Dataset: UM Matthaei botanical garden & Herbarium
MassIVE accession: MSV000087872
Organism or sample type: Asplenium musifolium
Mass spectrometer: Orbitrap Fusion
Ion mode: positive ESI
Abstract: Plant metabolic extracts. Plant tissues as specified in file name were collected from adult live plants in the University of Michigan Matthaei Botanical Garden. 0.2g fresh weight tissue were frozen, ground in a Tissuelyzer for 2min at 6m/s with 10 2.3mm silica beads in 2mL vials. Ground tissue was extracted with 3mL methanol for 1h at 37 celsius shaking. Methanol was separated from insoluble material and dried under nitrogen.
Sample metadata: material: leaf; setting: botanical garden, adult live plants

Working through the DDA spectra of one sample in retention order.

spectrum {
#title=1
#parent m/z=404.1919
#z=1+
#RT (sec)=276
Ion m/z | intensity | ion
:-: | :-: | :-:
85.0289 | 34 | 
99.0445 | 38 | 
105.0701 | 25 | 
119.0859 | 26 | 
121.0651 | 27 | 
123.0807 | 22 | 
133.1012 | 118 | C10H13+
145.0496 | 35 | 
151.1120 | 37 | 
161.0962 | 78 | C11H13O+
179.1066 | 757 | C11H15O2+
180.0867 | 31 | 
207.1016 | 999 | C12H15O3+
225.1121 | 783 | C12H17O4+
}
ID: Likely formula C18H26O9 ([M+NH4]+, ion C18H30NO9+). Estimated probability 0.98.

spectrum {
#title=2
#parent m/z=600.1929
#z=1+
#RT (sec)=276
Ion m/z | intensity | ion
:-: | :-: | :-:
97.0289 | 999 | C5H5O2+
121.0286 | 111 | C7H5O2+
151.0390 | 38 | 
217.0497 | 167 | C12H9O4+
235.0603 | 47 | C12H11O5+
253.0706 | 80 | C12H13O6+
}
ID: Likely formula C26H30O15 ([M+NH4]+, ion C26H34NO15+). Class: Tannins. Estimated probability 0.99.
Possible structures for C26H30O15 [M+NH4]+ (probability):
  COc1cc(C(=O)O)ccc1OC1OC(CO)C(O)C(O)C1OC1OCC(O)(COC(=O)c2ccc(O)cc2)C1O (in silico), p=12%
  other, p=88%

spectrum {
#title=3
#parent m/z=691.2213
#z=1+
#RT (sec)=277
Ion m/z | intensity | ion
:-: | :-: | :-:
186.9610 | 16 | 
205.0474 | 45 | C9H10NaO4+
425.1571 | 133 | C22H26NaO7+
442.1606 | 41 | 
443.1675 | 727 | C22H28NaO8+
605.2138 | 78 | 
643.2968 | 18 | 
647.2298 | 520 | C30H40NaO14+ (CO2 lost)
691.2197 | 999 | C31H40NaO16+ (precursor)
}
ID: Likely formula C31H40O16 ([M+Na]+, ion C31H40NaO16+). Estimated probability 0.98.

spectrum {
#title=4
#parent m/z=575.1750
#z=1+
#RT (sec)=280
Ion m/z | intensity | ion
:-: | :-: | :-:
185.0418 | 19 | 
251.0671 | 18 | 
329.0832 | 27 | 
347.0946 | 615 | C12H20NaO10+
413.1209 | 21 | 
413.2501 | 13 | 
421.1100 | 22 | 
455.1165 | 23 | 
575.1740 | 999 | C26H32NaO13+ (precursor)
}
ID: Likely formula C26H32O13 ([M+Na]+, ion C26H32NaO13+). Estimated probability 0.99.

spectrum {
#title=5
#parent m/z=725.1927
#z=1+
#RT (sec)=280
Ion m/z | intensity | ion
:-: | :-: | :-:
85.0289 | 81 | C4H5O2+
97.0288 | 76 | C5H5O2+
103.0393 | 90 | 
109.0287 | 29 | C6H5O2+
127.0391 | 199 | C6H7O3+
145.0495 | 144 | C6H9O4+
163.0600 | 51 | C6H11O5+
187.0600 | 21 | 
287.0548 | 999 | C15H11O6+
329.0651 | 32 | 
383.0760 | 24 | 
419.0969 | 34 | 
}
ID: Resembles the [M+H]+ spectrum of a known compound (O=c1c(OC2OC(CO)C(O)C(OC3OC(CO)C(O)C(O)C3OC3OCC(O)C(O)C3O)C2O)c(-c2ccc(O)cc2)oc2cc(O)cc(O)c12, m/z 743.2029); the precursor differs by -H2O. 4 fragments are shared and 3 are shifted. That gives C32H37O19+. Likely change: water lost: an anhydro form, or an in-source dehydration ion of the same compound. The link is tentative.

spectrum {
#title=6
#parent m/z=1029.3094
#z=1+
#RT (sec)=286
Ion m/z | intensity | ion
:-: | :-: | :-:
83.0497 | 367 | C5H7O+
85.0290 | 200 | C4H5O2+
99.0445 | 64 | C5H7O2+
103.0393 | 145 | C4H7O3+
109.0288 | 47 | C6H5O2+
111.0443 | 585 | C6H7O2+
127.0391 | 459 | C6H7O3+
129.0547 | 321 | C6H9O3+
145.0496 | 135 | C6H9O4+
147.0655 | 42 | C6H11O4+
163.0601 | 34 | 
171.0650 | 109 | C8H11O4+
189.0757 | 296 | C8H13O5+
195.0651 | 39 | 
237.0768 | 42 | C12H13O5+
255.0862 | 133 | C12H15O6+
271.0815 | 40 | 
273.0965 | 77 | C12H17O7+
287.0549 | 999 | C15H11O6+
291.1071 | 72 | C12H19O8+
417.1408 | 41 | 
435.1498 | 50 | C18H27O12+
}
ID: The ion is C45H57O27+. Class: Flavonoids. Estimated probability 0.99.

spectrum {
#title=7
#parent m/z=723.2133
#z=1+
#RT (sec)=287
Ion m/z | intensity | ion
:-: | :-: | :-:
69.0342 | 81 | C4H5O+
83.0497 | 481 | C5H7O+
85.0289 | 196 | C4H5O2+
99.0445 | 31 | 
101.0601 | 26 | 
103.0394 | 116 | C4H7O3+
107.0494 | 56 | C7H7O+
111.0444 | 609 | C6H7O2+
127.0391 | 264 | C6H7O3+
129.0548 | 317 | C6H9O3+
145.0496 | 53 | C6H9O4+
147.0653 | 34 | 
171.0652 | 67 | C8H11O4+
189.0758 | 141 | C8H13O5+
195.0654 | 45 | C10H11O4+
255.0862 | 52 | C12H15O6+
273.0970 | 25 | 
287.0549 | 999 | C15H11O6+
291.1071 | 37 | 
311.0540 | 25 | 
329.0658 | 40 | C17H13O7+
433.1131 | 86 | C21H21O10+
}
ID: Likely formula C33H38O18 ([M+H]+, ion C33H39O18+). Class: Flavonoids. Estimated probability 0.97.
Possible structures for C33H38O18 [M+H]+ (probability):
  CC1OC(Oc2cc(O)c3c(=O)c(OC4OC(C)C(OC(=O)CC(C)(O)CC(=O)O)C(O)C4O)c(-c4ccc(O)cc4)oc3c2)C(O)C(O)C1O (in silico), p=19%
  other, p=81%

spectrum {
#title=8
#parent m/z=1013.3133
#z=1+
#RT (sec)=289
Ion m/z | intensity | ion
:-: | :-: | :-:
83.0497 | 310 | C5H7O+
85.0289 | 109 | C4H5O2+
99.0443 | 36 | 
103.0393 | 98 | C4H7O3+
111.0443 | 658 | C6H7O2+
127.0391 | 278 | C6H7O3+
129.0547 | 312 | C6H9O3+
145.0495 | 111 | C6H9O4+
147.0654 | 30 | 
153.0551 | 35 | 
189.0756 | 134 | C8H13O5+
195.0651 | 49 | C10H11O4+
239.0904 | 38 | 
255.0859 | 63 | C12H15O6+
273.0963 | 44 | C12H17O7+
287.0549 | 999 | C15H11O6+
291.1072 | 67 | C12H19O8+
329.0653 | 99 | C17H13O7+
379.0807 | 34 | 
397.0920 | 90 | C21H17O8+
433.1126 | 162 | C21H21O10+
577.1542 | 54 | C27H29O14+
}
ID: Likely formula C45H56O26 ([M+H]+, ion C45H57O26+). Class: Flavonoids. Estimated probability 0.93.

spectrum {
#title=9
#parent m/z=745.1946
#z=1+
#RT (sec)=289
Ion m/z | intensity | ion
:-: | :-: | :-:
133.0262 | 28 | 
185.0420 | 171 | C6H10NaO5+
251.0896 | 32 | 
309.0365 | 51 | C15H10NaO6+
313.0891 | 999 | C12H18NaO8+
455.0951 | 59 | C21H20NaO10+
599.1371 | 143 | C27H28NaO14+
745.1940 | 287 | C33H38NaO18+ (precursor)
}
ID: Likely formula C33H38O18 ([M+Na]+, ion C33H38NaO18+). Class: Flavonoids. Estimated probability 0.99.
Possible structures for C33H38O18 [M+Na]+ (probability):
  CC1OC(Oc2cc(O)c3c(=O)c(OC4OC(C)C(OC(=O)CC(C)(O)CC(=O)O)C(O)C4O)c(-c4ccc(O)cc4)oc3c2)C(O)C(O)C1O (in silico), p=12%
  CC1OC(OC2C(Oc3c(-c4ccc(O)cc4)oc4cc(OC5OC(C)C(O)C(O)C5O)cc(O)c4c3=O)OC(C)C(O)C2O)C(O)C(=O)C1O, p=5%
  other, p=83%

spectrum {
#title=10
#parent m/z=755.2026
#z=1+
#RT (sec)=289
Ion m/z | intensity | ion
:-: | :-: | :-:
69.0342 | 86 | C4H5O+
83.0497 | 327 | C5H7O+
85.0289 | 166 | C4H5O2+
99.0444 | 37 | 
101.0601 | 22 | 
103.0393 | 83 | C4H7O3+
107.0494 | 33 | 
111.0443 | 487 | C6H7O2+
127.0390 | 320 | C6H7O3+
129.0547 | 340 | C6H9O3+
145.0495 | 97 | C6H9O4+
147.0654 | 34 | 
189.0757 | 150 | C8H13O5+
195.0644 | 33 | 
255.0860 | 38 | 
273.0965 | 28 | 
291.1069 | 28 | 
303.0497 | 999 | C15H11O7+
465.1024 | 236 | C21H21O12+
}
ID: The ion is C33H39O20+. Class: Flavonoids. Estimated probability 0.99.

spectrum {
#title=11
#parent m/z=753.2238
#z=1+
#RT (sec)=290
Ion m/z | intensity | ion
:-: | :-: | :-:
111.0444 | 207 | C6H7O2+
127.0390 | 131 | C6H7O3+
129.0548 | 146 | C6H9O3+
145.0501 | 33 | 
189.0759 | 73 | C8H13O5+
291.1081 | 22 | 
317.0655 | 999 | C16H13O7+
427.1023 | 22 | 
463.1237 | 197 | C22H23O11+
}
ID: Likely formula C34H40O19 ([M+H]+, ion C34H41O19+). Class: Flavonoids. Estimated probability 0.93.

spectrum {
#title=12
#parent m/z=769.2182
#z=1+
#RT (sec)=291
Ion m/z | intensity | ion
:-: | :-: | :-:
69.0342 | 29 | 
83.0497 | 173 | C5H7O+
85.0289 | 145 | C4H5O2+
99.0444 | 30 | 
103.0393 | 113 | C4H7O3+
109.0288 | 29 | 
111.0443 | 256 | C6H7O2+
127.0391 | 244 | C6H7O3+
129.0547 | 149 | C6H9O3+
145.0496 | 64 | C6H9O4+
171.0653 | 41 | C8H11O4+
189.0757 | 81 | C8H13O5+
255.0861 | 40 | C12H15O6+
317.0655 | 999 | C16H13O7+
}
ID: The ion is C34H41O20+. Estimated probability 0.98.

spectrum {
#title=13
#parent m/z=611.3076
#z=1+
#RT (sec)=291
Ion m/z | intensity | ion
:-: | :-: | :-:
166.0863 | 341 | C9H12NO2+
183.1130 | 222 | C9H15N2O2+
248.0913 | 132 | C13H14NO4+
263.1026 | 913 | C13H15N2O4+
265.1184 | 132 | C13H17N2O4+
279.1342 | 171 | C14H19N2O4+
289.1180 | 199 | C15H17N2O4+
307.1288 | 675 | C15H19N2O5+
384.1915 | 318 | C21H26N3O4+
398.2065 | 126 | 
402.2025 | 366 | C21H28N3O5+
428.1754 | 421 | 
442.2334 | 259 | C24H32N3O5+
446.2296 | 193 | C23H32N3O6+
454.1957 | 144 | 
474.2237 | 199 | C24H32N3O7+
503.2634 | 121 | C28H39O8+
547.2891 | 163 | C28H41N3O8+•
549.2706 | 776 | C30H37N4O6+ (C2H6O2 lost)
575.2871 | 347 | C32H39N4O6+ (2 H2O lost)
593.2969 | 999 | C32H41N4O7+ (H2O lost)
611.3080 | 378 | C32H43N4O8+ (precursor)
}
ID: Likely formula C32H42N4O8 ([M+H]+, ion C32H43N4O8+). Estimated probability 0.92.

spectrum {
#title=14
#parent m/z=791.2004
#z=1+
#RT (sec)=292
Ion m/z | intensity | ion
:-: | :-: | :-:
185.0420 | 52 | C6H10NaO5+
313.0890 | 292 | C12H18NaO8+
339.0483 | 25 | 
501.1003 | 999 | C22H22NaO12+
791.2017 | 153 | C34H40NaO20+ (precursor)
}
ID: The ion is C34H40NaO20+. Class: Flavonoids. Estimated probability 0.97.

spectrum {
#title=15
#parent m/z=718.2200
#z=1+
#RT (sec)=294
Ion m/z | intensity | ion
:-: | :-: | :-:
97.0288 | 999 | C5H5O2+
121.0286 | 131 | C7H5O2+
147.0441 | 104 | C9H7O2+
151.0390 | 30 | 
217.0495 | 219 | C12H9O4+
235.0602 | 85 | C12H11O5+
253.0706 | 140 | C12H13O6+
367.1019 | 61 | C17H19O9+
}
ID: Likely formula C30H36O19 ([M+NH4]+, ion C30H40NO19+). Class: Organooxygen compounds. Estimated probability 0.97.

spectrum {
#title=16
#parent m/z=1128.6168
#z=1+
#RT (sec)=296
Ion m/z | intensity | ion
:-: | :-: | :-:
85.0291 | 314 | C4H5O2+
127.0390 | 176 | C6H7O3+
145.0496 | 353 | C6H9O4+
149.1333 | 124 | C11H17+
163.0602 | 164 | C6H11O5+
177.1642 | 128 | C13H21+
179.1436 | 103 | C12H19O+
187.1481 | 120 | C14H19+
189.1637 | 210 | C14H21+
205.1587 | 186 | C14H21O+
207.1747 | 203 | C14H23O+
215.1787 | 114 | C16H23+
325.1129 | 148 | C12H21O10+
341.2839 | 116 | C24H37O+
349.2888 | 218 | C26H37+
355.2984 | 168 | 
367.2996 | 999 | C26H39O+
385.3096 | 737 | C26H41O2+
403.3215 | 156 | C26H43O3+
421.3455 | 160 | 
439.3567 | 457 | C30H47O2+
457.3673 | 381 | C30H49O3+
}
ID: Likely formula C53H90O24 ([M+NH4]+, ion C53H94NO24+). Estimated probability 0.99.

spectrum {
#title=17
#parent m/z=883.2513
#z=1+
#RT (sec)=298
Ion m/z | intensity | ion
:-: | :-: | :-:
69.0341 | 75 | C4H5O+
83.0497 | 334 | C5H7O+
85.0290 | 140 | C4H5O2+
99.0446 | 30 | 
101.0600 | 25 | 
103.0393 | 121 | C4H7O3+
107.0493 | 27 | 
111.0444 | 511 | C6H7O2+
127.0392 | 340 | C6H7O3+
129.0548 | 350 | C6H9O3+
145.0496 | 89 | C6H9O4+
147.0654 | 43 | C6H11O4+
171.0648 | 37 | 
189.0758 | 167 | C8H13O5+
195.0653 | 28 | 
255.0861 | 50 | C12H15O6+
273.0955 | 40 | 
291.1071 | 74 | C12H19O8+
303.0500 | 999 | C15H11O7+
345.0603 | 28 | 
593.1487 | 53 | 
}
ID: Likely formula C39H46O23 ([M+H]+, ion C39H47O23+). Class: Flavonoids. Estimated probability 0.93.

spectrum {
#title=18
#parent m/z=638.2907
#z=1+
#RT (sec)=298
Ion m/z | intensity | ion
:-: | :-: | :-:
164.0703 | 180 | C9H10NO2+
181.0975 | 85 | 
263.1025 | 116 | C13H15N2O4+
305.1132 | 404 | 
306.1160 | 314 | 
399.1712 | 79 | 
426.2118 | 96 | 
427.2094 | 212 | 
444.2112 | 89 | 
445.2154 | 223 | 
451.1647 | 94 | 
452.1816 | 173 | 
453.1849 | 447 | C23H23F2N6O2+
469.1803 | 148 | 
470.1891 | 93 | 
471.1952 | 295 | 
476.3013 | 75 | C28H38N5O2+
483.1943 | 82 | C24H25F2N6O3+
572.2603 | 154 | 
590.2688 | 999 | C31H34F2N7O3+ (CH4O2 lost)
608.2792 | 698 | C31H36F2N7O4+ (CH2O lost)
620.2780 | 181 | C32H36F2N7O4+ (H2O lost)
}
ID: Formula only (level 4): C32H37F2N7O5, [M+H]+.

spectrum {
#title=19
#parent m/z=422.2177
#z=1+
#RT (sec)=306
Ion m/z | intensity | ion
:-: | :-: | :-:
131.0492 | 27 | 
137.0591 | 22 | 
151.0750 | 36 | 
161.0598 | 57 | C10H9O2+
163.0753 | 286 | C10H11O2+
167.0703 | 999 | C9H11O3+
177.0907 | 57 | C11H13O2+
179.0703 | 85 | C10H11O3+
181.0860 | 55 | C10H13O3+
193.0860 | 430 | C11H13O3+
219.1018 | 31 | 
233.1171 | 33 | 
323.1281 | 38 | 
355.1538 | 170 | C21H23O5+ (CH9NO2 lost)
387.1803 | 131 | C22H27O6+ (H2O + NH3 lost)
405.1908 | 198 | C22H29O7+ (NH3 lost)
}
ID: Likely formula C22H28O7 ([M+NH4]+, ion C22H32NO7+). Estimated probability 0.95.
Possible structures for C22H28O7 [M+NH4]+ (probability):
  COCC=Cc1ccc(OC(CO)Cc2cc(OC)c(O)c(OC)c2)c(OC)c1 (in silico), p=13%
  COCC=Cc1ccc(OC(CO)C(OC)c2ccc(O)c(OC)c2)c(OC)c1, p=6%
  COCC=Cc1ccc(OC(COC)C(O)c2ccc(O)c(OC)c2)c(OC)c1, p=5%
  other, p=76%

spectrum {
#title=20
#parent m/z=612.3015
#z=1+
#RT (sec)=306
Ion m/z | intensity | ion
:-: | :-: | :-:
137.0602 | 33 | 
147.0441 | 31 | 
151.0753 | 41 | C9H11O2+
161.0599 | 34 | 
163.0752 | 213 | C10H11O2+
167.0703 | 727 | C9H11O3+
168.0789 | 26 | 
177.0912 | 33 | 
179.0703 | 88 | C10H11O3+
181.0866 | 40 | C10H13O3+
193.0858 | 305 | C11H13O3+
208.1178 | 96 | C8H18NO5+
237.8165 | 35 | 
314.1378 | 25 | 
321.8347 | 28 | 
323.1262 | 38 | 
355.1540 | 242 | 
387.1801 | 231 | C22H27O6+
405.1908 | 999 | C22H29O7+
415.1243 | 30 | 
612.3005 | 115 | C30H46NO12+ (precursor)
}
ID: Likely formula C30H42O12 ([M+NH4]+, ion C30H46NO12+). Estimated probability 0.95.

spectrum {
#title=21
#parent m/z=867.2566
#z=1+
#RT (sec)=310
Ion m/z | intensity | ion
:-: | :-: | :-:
69.0342 | 66 | C4H5O+
72.0815 | 36 | 
83.0497 | 433 | C5H7O+
85.0290 | 253 | C4H5O2+
86.0970 | 46 | 
99.0445 | 55 | C5H7O2+
103.0394 | 200 | C4H7O3+
107.0495 | 50 | C7H7O+
109.0287 | 50 | C6H5O2+
111.0444 | 571 | C6H7O2+
127.0391 | 426 | C6H7O3+
129.0547 | 325 | C6H9O3+
145.0496 | 94 | C6H9O4+
147.0651 | 37 | 
171.0652 | 107 | C8H11O4+
189.0758 | 184 | C8H13O5+
195.0653 | 47 | C10H11O4+
255.0862 | 107 | C12H15O6+
273.0966 | 48 | C12H17O7+
287.0549 | 999 | C15H11O6+
291.1075 | 76 | C12H19O8+
577.1549 | 46 | C27H29O14+
}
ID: Likely formula C39H46O22 ([M+H]+, ion C39H47O22+). Estimated probability 0.96.

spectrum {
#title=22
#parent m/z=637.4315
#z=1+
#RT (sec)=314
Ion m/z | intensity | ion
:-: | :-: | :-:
95.0860 | 206 | C7H11+
109.1014 | 230 | C8H13+
121.1015 | 191 | C9H13+
135.1171 | 182 | C10H15+
149.1324 | 239 | C11H17+
161.1326 | 243 | C12H17+
163.1482 | 163 | C12H19+
177.1642 | 176 | C13H21+
179.1434 | 190 | C12H19O+
187.1481 | 191 | C14H19+
189.1640 | 345 | C14H21+
201.1636 | 164 | C15H21+
203.1794 | 240 | C15H23+
205.1589 | 347 | C14H21O+
207.1745 | 368 | C14H23O+
215.1799 | 168 | C16H23+
305.1128 | 161 | 
349.2892 | 284 | C26H37+
367.2998 | 999 | C26H39O+
385.3098 | 469 | C26H41O2+
421.3466 | 168 | 
439.3575 | 260 | C30H47O2+
}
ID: The ion is C36H61O9+. Class: Prenol lipids. Estimated probability 1.00.

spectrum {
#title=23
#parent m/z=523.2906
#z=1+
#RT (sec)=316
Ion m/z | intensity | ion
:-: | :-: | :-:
95.0859 | 23 | C7H11+
109.1015 | 25 | C8H13+
127.0391 | 13 | C6H7O3+
195.0655 | 21 | C10H11O4+
199.0600 | 23 | C9H11O5+
212.8885 | 14 | 
223.0964 | 31 | C12H15O4+
237.1127 | 16 | C13H17O4+
249.1113 | 26 | 
291.1618 | 18 | 
305.1745 | 151 | C18H25O4+
307.1908 | 17 | C18H27O4+
315.1587 | 22 | C19H23O4+
319.1907 | 40 | C19H27O4+
333.1693 | 83 | C19H25O5+
441.2622 | 34 | 
459.2730 | 58 | 
477.2849 | 69 | C27H41O7+ (CH2O2 lost)
479.2252 | 24 | 
487.2691 | 44 | C28H39O7+ (2 H2O lost)
505.2782 | 149 | 
523.2900 | 999 | C28H43O9+ (precursor)
}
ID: The ion is C28H43O9+. Estimated probability 0.95.

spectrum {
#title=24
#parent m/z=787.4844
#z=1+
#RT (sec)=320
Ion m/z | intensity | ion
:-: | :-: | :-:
85.0290 | 125 | C4H5O2+
95.0859 | 142 | C7H11+
149.1324 | 181 | C11H17+
161.1327 | 151 | C12H17+
163.1483 | 135 | C12H19+
175.1479 | 124 | C13H19+
177.1633 | 127 | C13H21+
187.1478 | 193 | C14H19+
189.1641 | 320 | C14H21+
201.1638 | 155 | C15H21+
203.1795 | 192 | C15H23+
205.1589 | 217 | C14H21O+
207.1743 | 322 | C14H23O+
215.1793 | 182 | C16H23+
341.2828 | 173 | 
349.2890 | 239 | C26H37+
355.3008 | 118 | C25H39O+
367.2995 | 999 | C26H39O+
385.3098 | 598 | C26H41O2+
421.3458 | 114 | C30H45O+
439.3568 | 317 | C30H47O2+
457.3674 | 214 | C30H49O3+
}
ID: Likely formula C41H70O14 ([M+H]+, ion C41H71O14+). Estimated probability 0.94.

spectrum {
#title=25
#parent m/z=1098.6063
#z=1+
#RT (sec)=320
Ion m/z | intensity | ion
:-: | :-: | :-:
95.0859 | 88 | C7H11+
149.1327 | 133 | C11H17+
161.1326 | 130 | C12H17+
177.1637 | 96 | C13H21+
179.1430 | 104 | C12H19O+
187.1483 | 134 | C14H19+
189.1636 | 230 | C14H21+
203.1793 | 91 | C15H23+
205.1586 | 198 | C14H21O+
207.1742 | 238 | C14H23O+
215.1793 | 110 | C16H23+
295.1028 | 96 | C11H19O9+
341.2838 | 104 | C24H37O+
349.2892 | 225 | C26H37+
355.2998 | 136 | C25H39O+
367.2995 | 999 | C26H39O+
385.3097 | 680 | C26H41O2+
403.3202 | 185 | C26H43O3+
421.3464 | 145 | C30H45O+
439.3566 | 427 | C30H47O2+
457.3676 | 378 | C30H49O3+
475.3778 | 114 | C30H51O4+
}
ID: Likely formula C52H88O23 ([M+NH4]+, ion C52H92NO23+). Class: Steroids and steroid derivatives. Estimated probability 0.99.
